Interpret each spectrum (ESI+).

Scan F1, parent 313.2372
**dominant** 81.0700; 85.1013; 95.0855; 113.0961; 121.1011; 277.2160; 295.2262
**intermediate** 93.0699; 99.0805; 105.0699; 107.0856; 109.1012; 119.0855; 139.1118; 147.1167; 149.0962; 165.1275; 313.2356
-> Ion formula C18H33O4+; adduct and structure open. (p = 0.99). RT 8.7 min.
Peaks: 81.0700 C6H9+ | 85.1013 C6H13+ | 93.0699 C7H9+ | 95.0855 C7H11+ | 99.0805 C6H11O+ | 105.0699 C8H9+ | 107.0856 C8H11+ | 109.1012 C8H13+ | 113.0961 C7H13O+ | 119.0855 C9H11+ | 121.1011 C9H13+ | 139.1118 C9H15O+ | 147.1167 C11H15+ | 149.0962 C10H13O+ | 165.1275 C11H17O+ | 277.2160 C18H29O2+ | 295.2262 C18H31O3+ | 313.2356 C18H33O4+ precursor

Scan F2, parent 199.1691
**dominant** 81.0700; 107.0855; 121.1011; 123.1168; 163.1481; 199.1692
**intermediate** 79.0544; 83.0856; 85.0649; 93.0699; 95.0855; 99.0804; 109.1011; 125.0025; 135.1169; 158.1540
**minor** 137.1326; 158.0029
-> Ion formula C12H23O2+; adduct and structure open. (p = 1.00). RT 8.7 min.
Peaks: 79.0544 C6H7+ | 81.0700 C6H9+ | 83.0856 C6H11+ | 85.0649 C5H9O+ | 93.0699 C7H9+ | 95.0855 C7H11+ | 99.0804 C6H11O+ | 107.0855 C8H11+ | 109.1011 C8H13+ | 121.1011 C9H13+ | 123.1168 C9H15+ | 135.1169 C10H15+ | 137.1326 C10H17+ | 163.1481 C12H19+ | 199.1692 C12H23O2+ precursor

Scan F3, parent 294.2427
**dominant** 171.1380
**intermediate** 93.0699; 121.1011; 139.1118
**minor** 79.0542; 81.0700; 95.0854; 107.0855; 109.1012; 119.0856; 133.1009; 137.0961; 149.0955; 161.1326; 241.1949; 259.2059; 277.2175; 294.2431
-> Ion formula C18H32NO2+; adduct and structure open. (p = 0.95). RT 8.8 min.
Peaks: 79.0542 C6H7+ | 81.0700 C6H9+ | 93.0699 C7H9+ | 95.0854 C7H11+ | 107.0855 C8H11+ | 109.1012 C8H13+ | 119.0856 C9H11+ | 121.1011 C9H13+ | 133.1009 C10H13+ | 137.0961 C9H13O+ | 139.1118 C9H15O+ | 149.0955 C10H13O+ | 161.1326 C12H17+ | 171.1380 C10H19O2+ | 241.1949 C18H25+ | 259.2059 C18H27O+ | 294.2431 C18H32NO2+ precursor

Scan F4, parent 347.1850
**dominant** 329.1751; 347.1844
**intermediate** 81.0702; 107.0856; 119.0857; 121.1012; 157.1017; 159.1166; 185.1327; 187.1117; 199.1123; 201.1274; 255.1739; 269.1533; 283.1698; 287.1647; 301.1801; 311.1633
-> Ion formula C20H27O5+; adduct and structure open. (p = 0.99). RT 8.7 min.
Peaks: 81.0702 C6H9+ | 107.0856 C8H11+ | 119.0857 C9H11+ | 121.1012 C9H13+ | 157.1017 C12H13+ | 159.1166 C12H15+ | 185.1327 C14H17+ | 187.1117 C13H15O+ | 199.1123 C14H15O+ | 201.1274 C14H17O+ | 255.1739 C18H23O+ | 269.1533 C18H21O2+ | 283.1698 C19H23O2+ | 287.1647 C18H23O3+ | 301.1801 C19H25O3+ | 311.1633 C20H23O3+ | 329.1751 C20H25O4+ | 347.1844 C20H27O5+ precursor

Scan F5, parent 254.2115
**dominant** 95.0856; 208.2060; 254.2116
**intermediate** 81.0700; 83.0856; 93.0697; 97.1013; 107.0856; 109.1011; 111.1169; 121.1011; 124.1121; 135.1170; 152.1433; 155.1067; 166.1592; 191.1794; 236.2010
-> Ion formula C15H28NO2+; adduct and structure open. (p = 0.99). RT 8.9 min.
Peaks: 81.0700 C6H9+ | 83.0856 C6H11+ | 93.0697 C7H9+ | 95.0856 C7H11+ | 97.1013 C7H13+ | 107.0856 C8H11+ | 109.1011 C8H13+ | 111.1169 C8H15+ | 121.1011 C9H13+ | 124.1121 C8H14N+ | 135.1170 C10H15+ | 152.1433 C10H18N+ | 155.1067 C9H15O2+ | 166.1592 C11H20N+ | 191.1794 C14H23+ | 208.2060 C14H26N+ | 236.2010 C15H26NO+ | 254.2116 C15H28NO2+ precursor

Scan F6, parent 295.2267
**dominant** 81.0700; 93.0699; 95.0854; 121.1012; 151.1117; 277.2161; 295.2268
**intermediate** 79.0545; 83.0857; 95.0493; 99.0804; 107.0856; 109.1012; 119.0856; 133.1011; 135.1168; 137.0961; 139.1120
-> Ion formula C18H31O3+; adduct and structure open. (p = 1.00). RT 8.8 min.
Peaks: 79.0545 C6H7+ | 81.0700 C6H9+ | 83.0857 C6H11+ | 93.0699 C7H9+ | 95.0493 C6H7O+ | 95.0854 C7H11+ | 99.0804 C6H11O+ | 107.0856 C8H11+ | 109.1012 C8H13+ | 119.0856 C9H11+ | 121.1012 C9H13+ | 133.1011 C10H13+ | 135.1168 C10H15+ | 137.0961 C9H13O+ | 139.1120 C9H15O+ | 151.1117 C10H15O+ | 277.2161 C18H29O2+ | 295.2268 C18H31O3+ precursor

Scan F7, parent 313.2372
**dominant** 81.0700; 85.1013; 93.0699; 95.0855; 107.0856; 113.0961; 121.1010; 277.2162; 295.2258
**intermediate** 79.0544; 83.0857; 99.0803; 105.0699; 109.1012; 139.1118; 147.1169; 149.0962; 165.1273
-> Ion formula C18H33O4+; adduct and structure open. (p = 0.99). RT 8.8 min.
Ranked candidates for C18H32O4 [M+H]+: 10,12-dioxooctadecanoic acid, CCCCCCC(=O)CC(=O)CCCCCCCCC(=O)O 0.13 | none of these 0.87
Peaks: 79.0544 C6H7+ | 81.0700 C6H9+ | 83.0857 C6H11+ | 85.1013 C6H13+ | 93.0699 C7H9+ | 95.0855 C7H11+ | 99.0803 C6H11O+ | 105.0699 C8H9+ | 107.0856 C8H11+ | 109.1012 C8H13+ | 113.0961 C7H13O+ | 121.1010 C9H13+ | 139.1118 C9H15O+ | 147.1169 C11H15+ | 149.0962 C10H13O+ | 165.1273 C11H17O+ | 277.2162 C18H29O2+

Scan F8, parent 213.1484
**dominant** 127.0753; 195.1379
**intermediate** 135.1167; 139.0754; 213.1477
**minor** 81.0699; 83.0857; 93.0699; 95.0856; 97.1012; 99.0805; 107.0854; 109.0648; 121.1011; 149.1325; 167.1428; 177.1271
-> Ion formula C12H21O3+; adduct and structure open. (p = 1.00). RT 8.7 min.
Peaks: 81.0699 C6H9+ | 83.0857 C6H11+ | 93.0699 C7H9+ | 95.0856 C7H11+ | 97.1012 C7H13+ | 99.0805 C6H11O+ | 107.0854 C8H11+ | 109.0648 C7H9O+ | 121.1011 C9H13+ | 127.0753 C7H11O2+ | 135.1167 C10H15+ | 139.0754 C8H11O2+ | 149.1325 C11H17+ | 167.1428 C11H19O+ | 177.1271 C12H17O+ | 195.1379 C12H19O2+ | 213.1477 C12H21O3+ precursor

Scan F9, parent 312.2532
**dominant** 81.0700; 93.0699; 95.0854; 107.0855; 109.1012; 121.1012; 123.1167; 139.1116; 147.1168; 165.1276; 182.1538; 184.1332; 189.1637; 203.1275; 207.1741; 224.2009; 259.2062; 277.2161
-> Ion formula C18H34NO3+; adduct and structure open. (p = 1.00). RT 8.8 min.
Peaks: 81.0700 C6H9+ | 93.0699 C7H9+ | 95.0854 C7H11+ | 107.0855 C8H11+ | 109.1012 C8H13+ | 121.1012 C9H13+ | 123.1167 C9H15+ | 139.1116 C9H15O+ | 147.1168 C11H15+ | 165.1276 C11H17O+ | 182.1538 C11H20NO+ | 184.1332 C10H18NO2+ | 207.1741 C14H23O+ | 224.2009 C14H26NO+ | 259.2062 C18H27O+ | 277.2161 C18H29O2+

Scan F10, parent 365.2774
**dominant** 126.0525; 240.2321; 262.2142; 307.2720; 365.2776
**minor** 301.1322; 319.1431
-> Lauramidopropyl betaine, CCCCCCCCCCCC(=O)NCCC[N+](C)(C)CC(=O)[O-] or a close isomer (C19H38N2O3, [M+Na]+). Class: Carboxylic acids and derivatives. (p = 0.92). RT 8.7 min.
Ranked candidates for C19H38N2O3 [M+Na]+: Lauramidopropyl betaine, CCCCCCCCCCCC(=O)NCCC[N+](C)(C)CC(=O)[O-] 0.92 | none of these 0.08
Peaks: 126.0525 C4H9NNaO2+ | 240.2321 C15H30NO+ | 262.2142 C15H29NNaO+ | 307.2720 C17H36N2NaO+ | 365.2776 C19H38N2NaO3+ precursor

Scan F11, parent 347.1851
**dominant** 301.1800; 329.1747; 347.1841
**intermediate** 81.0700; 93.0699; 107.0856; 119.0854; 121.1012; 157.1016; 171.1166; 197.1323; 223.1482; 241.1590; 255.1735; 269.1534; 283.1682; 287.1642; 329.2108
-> Ion formula C20H27O5+; adduct and structure open. (p = 1.00). RT 8.8 min.
Peaks: 81.0700 C6H9+ | 93.0699 C7H9+ | 107.0856 C8H11+ | 119.0854 C9H11+ | 121.1012 C9H13+ | 157.1016 C12H13+ | 171.1166 C13H15+ | 197.1323 C15H17+ | 223.1482 C17H19+ | 241.1590 C17H21O+ | 255.1735 C18H23O+ | 269.1534 C18H21O2+ | 287.1642 C18H23O3+ | 301.1800 C19H25O3+ | 329.1747 C20H25O4+ | 347.1841 C20H27O5+ precursor

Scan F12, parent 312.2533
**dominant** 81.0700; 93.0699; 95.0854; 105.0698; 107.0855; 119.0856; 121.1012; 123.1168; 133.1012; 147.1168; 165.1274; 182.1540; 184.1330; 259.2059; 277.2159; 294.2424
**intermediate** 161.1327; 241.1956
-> Ion formula C18H34NO3+; adduct and structure open. (p = 1.00). RT 8.9 min.
Peaks: 81.0700 C6H9+ | 93.0699 C7H9+ | 95.0854 C7H11+ | 105.0698 C8H9+ | 107.0855 C8H11+ | 119.0856 C9H11+ | 121.1012 C9H13+ | 123.1168 C9H15+ | 133.1012 C10H13+ | 147.1168 C11H15+ | 161.1327 C12H17+ | 165.1274 C11H17O+ | 182.1540 C11H20NO+ | 184.1330 C10H18NO2+ | 241.1956 C18H25+ | 259.2059 C18H27O+ | 277.2159 C18H29O2+ | 294.2424 C18H32NO2+

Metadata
Source given for the study: environmental samples
MS platform: Q Exactive
Preparation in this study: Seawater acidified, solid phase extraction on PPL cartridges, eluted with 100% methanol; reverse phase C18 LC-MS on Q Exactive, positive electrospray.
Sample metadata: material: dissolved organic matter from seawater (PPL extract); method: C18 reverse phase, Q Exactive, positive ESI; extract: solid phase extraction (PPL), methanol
Project: Lab ETNP 2017 and 2018
